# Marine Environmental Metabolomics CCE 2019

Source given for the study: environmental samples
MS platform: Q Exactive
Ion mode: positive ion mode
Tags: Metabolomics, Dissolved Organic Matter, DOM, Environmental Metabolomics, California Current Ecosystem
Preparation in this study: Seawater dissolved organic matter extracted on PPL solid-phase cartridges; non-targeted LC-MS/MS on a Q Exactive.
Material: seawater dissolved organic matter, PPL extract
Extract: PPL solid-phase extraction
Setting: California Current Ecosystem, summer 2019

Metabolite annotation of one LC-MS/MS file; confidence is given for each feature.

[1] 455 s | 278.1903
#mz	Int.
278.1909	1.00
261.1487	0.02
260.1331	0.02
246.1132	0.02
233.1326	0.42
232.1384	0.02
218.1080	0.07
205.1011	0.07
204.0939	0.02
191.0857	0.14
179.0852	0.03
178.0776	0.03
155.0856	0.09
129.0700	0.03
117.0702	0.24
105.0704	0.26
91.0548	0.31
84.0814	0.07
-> Composition C20H24N+; not identified further. Class: Dibenzocycloheptenes. Confidence 1.00.
Annotated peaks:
  84.0814 C5H10N+ loss of C15H14
  91.0548 C7H7+ loss of C13H17N
  105.0704 C8H9+ loss of C12H15N
  117.0702 C9H9+ loss of C11H15N
  129.0700 C10H9+ loss of C10H15N
  155.0856 C12H11+ loss of C8H13N
  179.0852 C14H11+ loss of C6H13N
  191.0857 C15H11+ loss of C5H13N
  205.1011 C16H13+ loss of C4H11N
  233.1326 C18H17+ loss of C2H7N
  278.1909 precursor

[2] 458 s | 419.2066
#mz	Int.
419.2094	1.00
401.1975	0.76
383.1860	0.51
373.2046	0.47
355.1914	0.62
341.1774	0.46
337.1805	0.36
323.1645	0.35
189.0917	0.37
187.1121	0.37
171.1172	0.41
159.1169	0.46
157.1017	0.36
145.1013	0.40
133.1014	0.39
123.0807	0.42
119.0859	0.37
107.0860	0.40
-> C23H31O7+; most likely C23H30O7 as [M+H]+. No structure assigned. Confidence 0.76.
Annotated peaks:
  107.0860 C8H11+
  119.0859 C9H11+
  123.0807 C8H11O+
  133.1014 C10H13+
  145.1013 C11H13+
  159.1169 C12H15+
  171.1172 C13H15+
  187.1121 C13H15O+
  189.0917 C12H13O2+
  323.1645 C21H23O3+ loss of C2H8O4
  337.1805 C22H25O3+ loss of CH6O4
  355.1914 C22H27O4+ loss of CH2O2 + H2O
  383.1860 C23H27O5+ loss of 2 H2O
  401.1975 C23H29O6+ loss of H2O
  419.2094 precursor

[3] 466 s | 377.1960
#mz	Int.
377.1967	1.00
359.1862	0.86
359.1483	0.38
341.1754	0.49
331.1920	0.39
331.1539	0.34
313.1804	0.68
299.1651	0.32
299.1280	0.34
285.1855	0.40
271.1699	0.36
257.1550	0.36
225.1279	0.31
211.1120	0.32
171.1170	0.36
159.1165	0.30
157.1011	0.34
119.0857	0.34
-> Composition C21H29O6+; not identified further. Confidence 1.00.
Annotated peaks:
  119.0857 C9H11+
  159.1165 C12H15+
  171.1170 C13H15+
  211.1120 C15H15O+ loss of C6H14O5
  225.1279 C16H17O+ loss of C5H12O5
  257.1550 C17H21O2+ loss of C4H8O4
  271.1699 C18H23O2+ loss of C3H6O4
  285.1855 C19H25O2+ loss of C2H4O4
  299.1280 C18H19O4+ loss of C3H10O2
  299.1651 C19H23O3+ loss of C2H6O3
  313.1804 C20H25O3+ loss of CH2O2 + H2O
  331.1920 C20H27O4+ loss of CH2O2
  341.1754 C21H25O4+ loss of 2 H2O
  359.1862 C21H27O5+ loss of H2O
  377.1967 precursor

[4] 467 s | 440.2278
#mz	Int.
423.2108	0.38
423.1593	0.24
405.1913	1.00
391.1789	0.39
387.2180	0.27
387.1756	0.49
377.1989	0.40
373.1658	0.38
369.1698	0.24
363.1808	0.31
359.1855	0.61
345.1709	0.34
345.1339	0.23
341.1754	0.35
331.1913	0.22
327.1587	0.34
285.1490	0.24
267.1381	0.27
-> C22H34NO8+; most likely C22H30O8 as [M+NH4]+. No structure assigned. Confidence 0.94.
Annotated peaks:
  331.1913 C20H27O4+ loss of C2H7NO4
  341.1754 C21H25O4+ loss of CH9NO4
  345.1339 C19H21O6+ loss of C3H13NO2
  345.1709 C20H25O5+ loss of C2H9NO3
  359.1855 C21H27O5+ loss of CH7NO3
  363.1808 C20H27O6+ loss of C2H7NO2
  373.1658 C21H25O6+ loss of CH9NO2
  405.1913 C22H29O7+ loss of H2O + NH3

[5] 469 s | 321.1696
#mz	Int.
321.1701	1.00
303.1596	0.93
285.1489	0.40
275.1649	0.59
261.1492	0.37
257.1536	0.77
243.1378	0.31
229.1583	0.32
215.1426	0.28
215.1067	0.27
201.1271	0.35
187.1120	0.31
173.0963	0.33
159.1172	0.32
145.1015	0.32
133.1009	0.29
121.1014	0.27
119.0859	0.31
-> C18H25O5+; most likely C18H24O5 as [M+H]+. No structure assigned. Confidence 0.90.
Annotated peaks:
  119.0859 C9H11+
  121.1014 C9H13+
  133.1009 C10H13+ loss of C8H12O5
  145.1015 C11H13+ loss of C7H12O5
  159.1172 C12H15+ loss of C6H10O5
  187.1120 C13H15O+ loss of C5H10O4
  201.1271 C14H17O+ loss of C4H8O4
  215.1067 C14H15O2+ loss of C4H10O3
  243.1378 C16H19O2+ loss of C2H6O3
  257.1536 C17H21O2+ loss of CH2O2 + H2O
  261.1492 C16H21O3+ loss of C2H4O2
  275.1649 C17H23O3+ loss of CH2O2
  285.1489 C18H21O3+ loss of 2 H2O
  303.1596 C18H23O4+ loss of H2O
  321.1701 precursor

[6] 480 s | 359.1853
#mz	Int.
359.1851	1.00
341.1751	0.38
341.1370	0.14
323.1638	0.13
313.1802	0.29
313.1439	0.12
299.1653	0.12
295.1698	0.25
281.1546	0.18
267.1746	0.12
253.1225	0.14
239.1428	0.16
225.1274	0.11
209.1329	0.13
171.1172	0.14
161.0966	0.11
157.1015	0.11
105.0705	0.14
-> Composition C21H27O5+; not identified further. Confidence 1.00.
Annotated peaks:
  105.0705 C8H9+
  161.0966 C11H13O+ loss of C10H14O4
  171.1172 C13H15+ loss of C8H12O5
  209.1329 C16H17+ loss of C5H10O5
  225.1274 C16H17O+ loss of C5H10O4
  253.1225 C17H17O2+ loss of C4H10O3
  267.1746 C19H23O+ loss of C2H4O4
  281.1546 C19H21O2+ loss of C2H6O3
  295.1698 C20H23O2+ loss of CH2O2 + H2O
  299.1653 C19H23O3+ loss of C2H4O2
  313.1439 C19H21O4+ loss of C2H6O
  313.1802 C20H25O3+ loss of CH2O2
  341.1751 C21H25O4+ loss of H2O
  359.1851 precursor

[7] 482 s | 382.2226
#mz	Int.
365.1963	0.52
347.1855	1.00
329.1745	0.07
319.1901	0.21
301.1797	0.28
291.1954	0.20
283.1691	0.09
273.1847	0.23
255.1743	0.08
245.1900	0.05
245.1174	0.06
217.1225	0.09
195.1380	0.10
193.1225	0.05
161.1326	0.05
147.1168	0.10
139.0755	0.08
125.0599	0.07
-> C20H32NO6+; most likely C20H28O6 as [M+NH4]+. No structure assigned. Confidence 0.99.
Annotated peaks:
  125.0599 C7H9O2+
  139.0755 C8H11O2+
  147.1168 C11H15+
  161.1326 C12H17+
  193.1225 C12H17O2+ loss of C8H15NO4
  195.1380 C12H19O2+ loss of C8H13NO4
  217.1225 C14H17O2+ loss of C6H15NO4
  245.1900 C17H25O+ loss of C3H7NO5
  255.1743 C18H23O+ loss of C2H9NO5
  347.1855 C20H27O5+ loss of H2O + NH3
  365.1963 C20H29O6+ loss of NH3

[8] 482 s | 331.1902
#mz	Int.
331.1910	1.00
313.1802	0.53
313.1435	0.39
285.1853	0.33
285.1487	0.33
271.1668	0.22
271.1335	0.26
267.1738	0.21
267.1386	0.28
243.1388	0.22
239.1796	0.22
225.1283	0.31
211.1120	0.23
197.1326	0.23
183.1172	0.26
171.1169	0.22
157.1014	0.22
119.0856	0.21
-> Composition C20H27O4+; not identified further. Confidence 1.00.
Annotated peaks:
  119.0856 C9H11+
  171.1169 C13H15+ loss of C7H12O4
  183.1172 C14H15+ loss of C6H12O4
  197.1326 C15H17+ loss of C5H10O4
  211.1120 C15H15O+ loss of C5H12O3
  225.1283 C16H17O+ loss of C4H10O3
  239.1796 C18H23+ loss of C2H4O4
  243.1388 C16H19O2+ loss of C4H8O2
  267.1386 C18H19O2+ loss of C2H8O2
  271.1335 C17H19O3+ loss of C3H8O
  285.1487 C18H21O3+ loss of C2H6O
  285.1853 C19H25O2+ loss of CH2O2
  313.1802 C20H25O3+ loss of H2O
  331.1910 precursor

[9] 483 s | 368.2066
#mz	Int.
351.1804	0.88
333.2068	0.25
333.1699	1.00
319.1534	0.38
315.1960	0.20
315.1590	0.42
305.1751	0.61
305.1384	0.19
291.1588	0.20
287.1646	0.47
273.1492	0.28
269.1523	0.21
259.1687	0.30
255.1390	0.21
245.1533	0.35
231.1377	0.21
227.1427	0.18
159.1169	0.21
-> C19H30NO6+; most likely C19H26O6 as [M+NH4]+. No structure assigned. Confidence 0.97.
Annotated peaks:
  159.1169 C12H15+
  255.1390 C17H19O2+ loss of C2H11NO4
  273.1492 C17H21O3+ loss of C2H9NO3
  287.1646 C18H23O3+ loss of CH7NO3
  305.1384 C17H21O5+ loss of C2H9NO
  305.1751 C18H25O4+ loss of CH5NO2
  333.1699 C19H25O5+ loss of H2O + NH3
  351.1804 C19H27O6+ loss of NH3

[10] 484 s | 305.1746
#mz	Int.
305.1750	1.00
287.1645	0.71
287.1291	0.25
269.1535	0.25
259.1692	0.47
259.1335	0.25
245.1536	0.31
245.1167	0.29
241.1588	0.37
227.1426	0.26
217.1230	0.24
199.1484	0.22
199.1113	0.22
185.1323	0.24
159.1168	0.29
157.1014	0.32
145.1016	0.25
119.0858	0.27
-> Composition C18H25O4+; not identified further. Confidence 1.00.
Annotated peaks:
  119.0858 C9H11+ loss of C9H14O4
  145.1016 C11H13+ loss of C7H12O4
  159.1168 C12H15+ loss of C6H10O4
  185.1323 C14H17+ loss of C4H8O4
  199.1484 C15H19+ loss of C3H6O4
  217.1230 C14H17O2+ loss of C4H8O2
  241.1588 C17H21O+ loss of CH2O2 + H2O
  245.1536 C16H21O2+ loss of C2H4O2
  259.1335 C16H19O3+ loss of C2H6O
  259.1692 C17H23O2+ loss of CH2O2
  287.1645 C18H23O3+ loss of H2O
  305.1750 precursor

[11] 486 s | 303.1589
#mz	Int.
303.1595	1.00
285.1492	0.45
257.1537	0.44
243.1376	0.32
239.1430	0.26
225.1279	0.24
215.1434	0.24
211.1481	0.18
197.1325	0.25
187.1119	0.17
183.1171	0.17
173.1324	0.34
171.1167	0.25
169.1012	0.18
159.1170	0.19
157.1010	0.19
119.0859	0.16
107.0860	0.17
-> Composition C18H23O4+; not identified further. Confidence 1.00.
Annotated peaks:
  107.0860 C8H11+ loss of C10H12O4
  119.0859 C9H11+ loss of C9H12O4
  159.1170 C12H15+ loss of C6H8O4
  169.1012 C13H13+ loss of C5H10O4
  171.1167 C13H15+ loss of C5H8O4
  173.1324 C13H17+ loss of C5H6O4
  183.1171 C14H15+ loss of C4H8O4
  187.1119 C13H15O+ loss of C5H8O3
  197.1325 C15H17+ loss of C3H6O4
  211.1481 C16H19+ loss of C2H4O4
  215.1434 C15H19O+ loss of C3H4O3
  225.1279 C16H17O+ loss of C2H6O3
  239.1430 C17H19O+ loss of CH2O2 + H2O
  257.1537 C17H21O2+ loss of CH2O2
  285.1492 C18H21O3+ loss of H2O
  303.1595 precursor

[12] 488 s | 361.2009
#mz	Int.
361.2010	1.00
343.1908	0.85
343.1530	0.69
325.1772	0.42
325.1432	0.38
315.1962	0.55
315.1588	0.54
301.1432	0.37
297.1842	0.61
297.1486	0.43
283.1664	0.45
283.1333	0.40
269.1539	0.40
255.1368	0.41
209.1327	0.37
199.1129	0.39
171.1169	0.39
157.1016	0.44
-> Composition C21H29O5+; not identified further. Confidence 0.99.
Annotated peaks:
  171.1169 C13H15+ loss of C8H14O5
  199.1129 C14H15O+ loss of C7H14O4
  209.1327 C16H17+ loss of C5H12O5
  269.1539 C18H21O2+ loss of C3H8O3
  283.1333 C18H19O3+ loss of C3H10O2
  297.1486 C19H21O3+ loss of C2H8O2
  315.1962 C20H27O3+ loss of CH2O2
  343.1908 C21H27O4+ loss of H2O
  361.2010 precursor

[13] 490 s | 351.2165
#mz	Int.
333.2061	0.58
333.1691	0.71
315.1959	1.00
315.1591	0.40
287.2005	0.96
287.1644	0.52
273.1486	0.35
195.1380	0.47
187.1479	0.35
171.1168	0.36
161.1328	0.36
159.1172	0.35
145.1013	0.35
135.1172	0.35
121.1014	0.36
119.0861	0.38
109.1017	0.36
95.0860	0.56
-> Composition C20H31O5+; not identified further. Confidence 1.00.
Annotated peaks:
  95.0860 C7H11+
  109.1017 C8H13+
  119.0861 C9H11+
  121.1014 C9H13+
  135.1172 C10H15+
  145.1013 C11H13+
  159.1172 C12H15+ loss of C8H16O5
  161.1328 C12H17+ loss of C8H14O5
  171.1168 C13H15+ loss of C7H16O5
  187.1479 C14H19+ loss of C6H12O5
  195.1380 C12H19O2+ loss of C8H12O3
  273.1486 C17H21O3+ loss of C3H10O2
  287.1644 C18H23O3+ loss of C2H8O2
  315.1959 C20H27O3+ loss of 2 H2O

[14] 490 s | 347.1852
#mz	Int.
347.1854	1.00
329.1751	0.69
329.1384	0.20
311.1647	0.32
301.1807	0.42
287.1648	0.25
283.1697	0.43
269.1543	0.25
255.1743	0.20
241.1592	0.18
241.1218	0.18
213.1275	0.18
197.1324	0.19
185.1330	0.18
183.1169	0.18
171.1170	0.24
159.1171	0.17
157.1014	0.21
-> Composition C20H27O5+; not identified further. Confidence 1.00.
Annotated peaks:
  159.1171 C12H15+ loss of C8H12O5
  171.1170 C13H15+ loss of C7H12O5
  183.1169 C14H15+ loss of C6H12O5
  185.1330 C14H17+ loss of C6H10O5
  197.1324 C15H17+ loss of C5H10O5
  213.1275 C15H17O+ loss of C5H10O4
  241.1592 C17H21O+ loss of C3H6O4
  255.1743 C18H23O+ loss of C2H4O4
  269.1543 C18H21O2+ loss of C2H6O3
  283.1697 C19H23O2+ loss of CH2O2 + H2O
  287.1648 C18H23O3+ loss of C2H4O2
  301.1807 C19H25O3+ loss of CH2O2
  311.1647 C20H23O3+ loss of 2 H2O
  329.1751 C20H25O4+ loss of H2O
  347.1854 precursor

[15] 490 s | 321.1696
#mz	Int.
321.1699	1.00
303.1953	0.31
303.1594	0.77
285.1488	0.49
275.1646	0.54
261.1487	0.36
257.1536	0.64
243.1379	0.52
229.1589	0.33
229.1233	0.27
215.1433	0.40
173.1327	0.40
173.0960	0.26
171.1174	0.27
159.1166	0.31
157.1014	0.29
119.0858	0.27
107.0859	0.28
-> C18H25O5+; most likely C18H24O5 as [M+H]+. No structure assigned. Confidence 0.91.
Annotated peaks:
  107.0859 C8H11+
  119.0858 C9H11+
  159.1166 C12H15+ loss of C6H10O5
  171.1174 C13H15+ loss of C5H10O5
  173.1327 C13H17+ loss of C5H8O5
  215.1433 C15H19O+ loss of C3H6O4
  229.1233 C15H17O2+ loss of C3H8O3
  229.1589 C16H21O+ loss of C2H4O4
  243.1379 C16H19O2+ loss of C2H6O3
  257.1536 C17H21O2+ loss of CH2O2 + H2O
  261.1487 C16H21O3+ loss of C2H4O2
  275.1646 C17H23O3+ loss of CH2O2
  285.1488 C18H21O3+ loss of 2 H2O
  303.1594 C18H23O4+ loss of H2O
  321.1699 precursor

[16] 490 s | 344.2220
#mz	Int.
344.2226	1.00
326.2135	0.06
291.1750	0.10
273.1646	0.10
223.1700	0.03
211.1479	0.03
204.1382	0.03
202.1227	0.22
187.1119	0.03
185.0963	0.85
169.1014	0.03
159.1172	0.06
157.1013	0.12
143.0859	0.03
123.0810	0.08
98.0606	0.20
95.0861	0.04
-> Composition C21H30NO3+; not identified further. Confidence 1.00.
Annotated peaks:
  95.0861 C7H11+
  98.0606 C5H8NO+
  123.0810 C8H11O+
  159.1172 C12H15+ loss of C9H15NO3
  185.0963 C13H13O+ loss of C8H17NO2
  187.1119 C13H15O+ loss of C8H15NO2
  202.1227 C13H16NO+ loss of C8H14O2
  273.1646 C21H21+ loss of H9NO3
  291.1750 C21H23O+ loss of 2 H2O + NH3
  326.2135 C21H28NO2+ loss of H2O
  344.2226 precursor

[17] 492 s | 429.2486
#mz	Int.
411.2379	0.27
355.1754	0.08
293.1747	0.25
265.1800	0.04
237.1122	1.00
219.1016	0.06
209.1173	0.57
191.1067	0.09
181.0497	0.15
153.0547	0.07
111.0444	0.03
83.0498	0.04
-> C22H37O8+; most likely C22H36O8 as [M+H]+. No structure assigned. Confidence 0.92.
Annotated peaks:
  153.0547 C8H9O3+
  181.0497 C9H9O4+
  191.1067 C12H15O2+
  209.1173 C12H17O3+
  219.1016 C13H15O3+
  237.1122 C13H17O4+ loss of C9H20O4
  293.1747 C17H25O4+ loss of C5H12O4
  355.1754 C18H27O7+ loss of C4H10O
  411.2379 C22H35O7+ loss of H2O

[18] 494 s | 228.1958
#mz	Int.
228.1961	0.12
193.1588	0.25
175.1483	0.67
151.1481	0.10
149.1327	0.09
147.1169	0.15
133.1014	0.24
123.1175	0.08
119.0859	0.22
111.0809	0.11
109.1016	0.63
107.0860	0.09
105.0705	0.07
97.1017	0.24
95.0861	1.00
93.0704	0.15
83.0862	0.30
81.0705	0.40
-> Composition C13H26NO2+; not identified further. Confidence 1.00.
Annotated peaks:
  81.0705 C6H9+ loss of C7H17NO2
  83.0862 C6H11+ loss of C7H15NO2
  93.0704 C7H9+ loss of C6H17NO2
  95.0861 C7H11+ loss of C6H15NO2
  97.1017 C7H13+ loss of C6H13NO2
  105.0705 C8H9+ loss of C5H17NO2
  107.0860 C8H11+ loss of C5H15NO2
  109.1016 C8H13+ loss of C5H13NO2
  111.0809 C7H11O+ loss of C6H15NO
  119.0859 C9H11+ loss of C4H15NO2
  123.1175 C9H15+ loss of C4H11NO2
  133.1014 C10H13+ loss of C3H13NO2
  147.1169 C11H15+ loss of C2H11NO2
  149.1327 C11H17+ loss of C2H9NO2
  151.1481 C11H19+ loss of C2H7NO2
  175.1483 C13H19+ loss of 2 H2O + NH3
  193.1588 C13H21O+ loss of H2O + NH3
  228.1961 precursor

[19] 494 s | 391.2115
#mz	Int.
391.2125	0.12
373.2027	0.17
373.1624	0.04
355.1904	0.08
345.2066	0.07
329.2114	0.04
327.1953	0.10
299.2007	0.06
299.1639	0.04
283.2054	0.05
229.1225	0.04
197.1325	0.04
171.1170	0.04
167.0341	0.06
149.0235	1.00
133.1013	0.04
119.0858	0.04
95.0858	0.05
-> Composition C22H31O6+; not identified further. Confidence 1.00.
Annotated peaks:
  95.0858 C7H11+
  119.0858 C9H11+
  133.1013 C10H13+
  149.0235 C8H5O3+
  167.0341 C8H7O4+
  171.1170 C13H15+
  197.1325 C15H17+ loss of C7H14O6
  229.1225 C15H17O2+ loss of C7H14O4
  299.2007 C20H27O2+ loss of C2H4O4
  329.2114 C21H29O3+ loss of CH2O3
  345.2066 C21H29O4+ loss of CH2O2
  373.2027 C22H29O5+ loss of H2O
  391.2125 precursor

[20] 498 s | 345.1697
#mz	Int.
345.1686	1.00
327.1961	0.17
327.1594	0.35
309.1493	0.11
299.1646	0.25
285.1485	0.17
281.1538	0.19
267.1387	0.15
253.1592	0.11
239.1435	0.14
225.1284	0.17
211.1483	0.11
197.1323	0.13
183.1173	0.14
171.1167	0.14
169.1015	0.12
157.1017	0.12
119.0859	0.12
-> Not annotated.

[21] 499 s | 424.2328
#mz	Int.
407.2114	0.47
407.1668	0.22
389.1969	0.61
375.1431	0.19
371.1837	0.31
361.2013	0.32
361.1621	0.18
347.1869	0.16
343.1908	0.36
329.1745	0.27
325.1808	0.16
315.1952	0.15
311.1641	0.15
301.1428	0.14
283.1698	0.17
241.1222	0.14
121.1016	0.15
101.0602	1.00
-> C22H34NO7+; most likely C22H30O7 as [M+NH4]+. No structure assigned. Confidence 0.94.
Annotated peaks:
  101.0602 C5H9O2+
  121.1016 C9H13+
  283.1698 C19H23O2+ loss of C3H11NO5
  325.1808 C21H25O3+ loss of CH9NO4
  343.1908 C21H27O4+ loss of CH7NO3
  347.1869 C20H27O5+ loss of C2H7NO2
  361.2013 C21H29O5+ loss of CH5NO2
  389.1969 C22H29O6+ loss of H2O + NH3

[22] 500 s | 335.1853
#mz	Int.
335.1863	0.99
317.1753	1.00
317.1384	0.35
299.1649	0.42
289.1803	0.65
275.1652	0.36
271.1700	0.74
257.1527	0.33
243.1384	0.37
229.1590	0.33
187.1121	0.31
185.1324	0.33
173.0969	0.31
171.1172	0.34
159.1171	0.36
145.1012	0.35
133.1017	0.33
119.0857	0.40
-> Composition C19H27O5+; not identified further. Confidence 1.00.
Annotated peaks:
  119.0857 C9H11+
  133.1017 C10H13+
  145.1012 C11H13+ loss of C8H14O5
  159.1171 C12H15+ loss of C7H12O5
  171.1172 C13H15+ loss of C6H12O5
  185.1324 C14H17+ loss of C5H10O5
  187.1121 C13H15O+ loss of C6H12O4
  229.1590 C16H21O+ loss of C3H6O4
  243.1384 C16H19O2+ loss of C3H8O3
  271.1700 C18H23O2+ loss of CH2O2 + H2O
  275.1652 C17H23O3+ loss of C2H4O2
  289.1803 C18H25O3+ loss of CH2O2
  299.1649 C19H23O3+ loss of 2 H2O
  317.1753 C19H25O4+ loss of H2O
  335.1863 precursor

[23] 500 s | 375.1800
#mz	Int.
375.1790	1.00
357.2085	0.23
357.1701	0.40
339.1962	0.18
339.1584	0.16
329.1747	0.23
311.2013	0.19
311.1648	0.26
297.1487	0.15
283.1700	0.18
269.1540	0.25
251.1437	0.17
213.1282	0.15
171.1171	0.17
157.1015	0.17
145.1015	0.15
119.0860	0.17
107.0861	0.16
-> Unassigned.

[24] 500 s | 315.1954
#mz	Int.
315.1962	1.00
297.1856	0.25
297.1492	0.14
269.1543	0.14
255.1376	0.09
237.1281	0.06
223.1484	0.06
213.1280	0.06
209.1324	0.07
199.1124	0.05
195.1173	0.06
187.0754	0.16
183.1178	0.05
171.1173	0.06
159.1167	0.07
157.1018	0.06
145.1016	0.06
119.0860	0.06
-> Composition C20H27O3+; not identified further. Confidence 0.99.
Annotated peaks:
  119.0860 C9H11+ loss of C11H16O3
  145.1016 C11H13+ loss of C9H14O3
  159.1167 C12H15+ loss of C8H12O3
  171.1173 C13H15+ loss of C7H12O3
  183.1178 C14H15+ loss of C6H12O3
  187.0754 C12H11O2+ loss of C8H16O
  195.1173 C15H15+ loss of C5H12O3
  199.1124 C14H15O+ loss of C6H12O2
  209.1324 C16H17+ loss of C4H10O3
  213.1280 C15H17O+ loss of C5H10O2
  223.1484 C17H19+ loss of C3H8O3
  237.1281 C17H17O+ loss of C3H10O2
  269.1543 C18H21O2+ loss of C2H6O
  297.1856 C20H25O2+ loss of H2O
  315.1962 precursor

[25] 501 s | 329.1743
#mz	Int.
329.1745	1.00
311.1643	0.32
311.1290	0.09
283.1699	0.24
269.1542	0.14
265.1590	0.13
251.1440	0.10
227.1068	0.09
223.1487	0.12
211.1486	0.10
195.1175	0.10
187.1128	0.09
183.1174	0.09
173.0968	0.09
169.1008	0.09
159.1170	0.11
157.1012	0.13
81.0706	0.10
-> Composition C20H25O4+; not identified further. Confidence 1.00.
Annotated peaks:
  81.0706 C6H9+
  159.1170 C12H15+ loss of C8H10O4
  169.1008 C13H13+ loss of C7H12O4
  183.1174 C14H15+ loss of C6H10O4
  187.1128 C13H15O+ loss of C7H10O3
  195.1175 C15H15+ loss of C5H10O4
  211.1486 C16H19+ loss of C4H6O4
  223.1487 C17H19+ loss of C3H6O4
  227.1068 C15H15O2+ loss of C5H10O2
  251.1440 C18H19O+ loss of C2H6O3
  265.1590 C19H21O+ loss of CH2O2 + H2O
  269.1542 C18H21O2+ loss of C2H4O2
  283.1699 C19H23O2+ loss of CH2O2
  311.1643 C20H23O3+ loss of H2O
  329.1745 precursor

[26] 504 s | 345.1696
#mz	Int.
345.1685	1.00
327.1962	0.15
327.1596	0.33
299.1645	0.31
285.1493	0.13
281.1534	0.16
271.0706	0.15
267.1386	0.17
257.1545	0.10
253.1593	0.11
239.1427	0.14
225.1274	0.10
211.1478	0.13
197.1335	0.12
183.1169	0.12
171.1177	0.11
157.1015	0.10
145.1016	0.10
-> Not annotated.

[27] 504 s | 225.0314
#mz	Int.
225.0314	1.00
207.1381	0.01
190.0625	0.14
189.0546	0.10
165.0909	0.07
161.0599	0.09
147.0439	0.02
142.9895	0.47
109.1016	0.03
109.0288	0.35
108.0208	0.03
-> C11H10ClO3+; most likely C11H9ClO3 as [M+H]+. No structure assigned. Confidence 0.94.
Annotated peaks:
  109.0288 C6H5O2+ loss of C5H5ClO
  142.9895 C6H4ClO2+ loss of C5H6O
  161.0599 C10H9O2+ loss of CHClO
  189.0546 C11H9O3+ loss of HCl
  190.0625 C11H10O3+•
  225.0314 precursor

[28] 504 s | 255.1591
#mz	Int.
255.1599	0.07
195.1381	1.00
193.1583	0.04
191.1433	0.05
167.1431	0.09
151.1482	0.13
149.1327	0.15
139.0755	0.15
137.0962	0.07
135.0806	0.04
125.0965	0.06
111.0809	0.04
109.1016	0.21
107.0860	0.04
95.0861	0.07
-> C14H23O4+; most likely C14H22O4 as [M+H]+. No structure assigned. Confidence 0.91.
Annotated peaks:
  95.0861 C7H11+ loss of C7H12O4
  109.1016 C8H13+ loss of C6H10O4
  111.0809 C7H11O+ loss of C7H12O3
  125.0965 C8H13O+ loss of C6H10O3
  135.0806 C9H11O+ loss of C5H12O3
  137.0962 C9H13O+ loss of C5H10O3
  139.0755 C8H11O2+ loss of C6H12O2
  149.1327 C11H17+ loss of C3H6O4
  151.1482 C11H19+ loss of C3H4O4
  167.1431 C11H19O+ loss of C3H4O3
  191.1433 C13H19O+ loss of CH2O2 + H2O
  195.1381 C12H19O2+ loss of C2H4O2
  255.1599 precursor

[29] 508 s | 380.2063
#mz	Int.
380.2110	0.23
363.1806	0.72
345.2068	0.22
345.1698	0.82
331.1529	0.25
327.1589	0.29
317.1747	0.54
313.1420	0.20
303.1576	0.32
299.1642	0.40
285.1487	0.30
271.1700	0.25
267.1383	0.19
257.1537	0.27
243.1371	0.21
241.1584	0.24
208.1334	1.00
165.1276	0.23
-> Composition C20H30NO6+; not identified further. Confidence 1.00.
Annotated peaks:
  165.1276 C11H17O+
  208.1334 C12H18NO2+ loss of C8H12O4
  257.1537 C17H21O2+ loss of C3H9NO4
  267.1383 C18H19O2+ loss of C2H11NO4
  271.1700 C18H23O2+ loss of C2H7NO4
  285.1487 C18H21O3+ loss of C2H9NO3
  345.1698 C20H25O5+ loss of H2O + NH3
  363.1806 C20H27O6+ loss of NH3
  380.2110 precursor
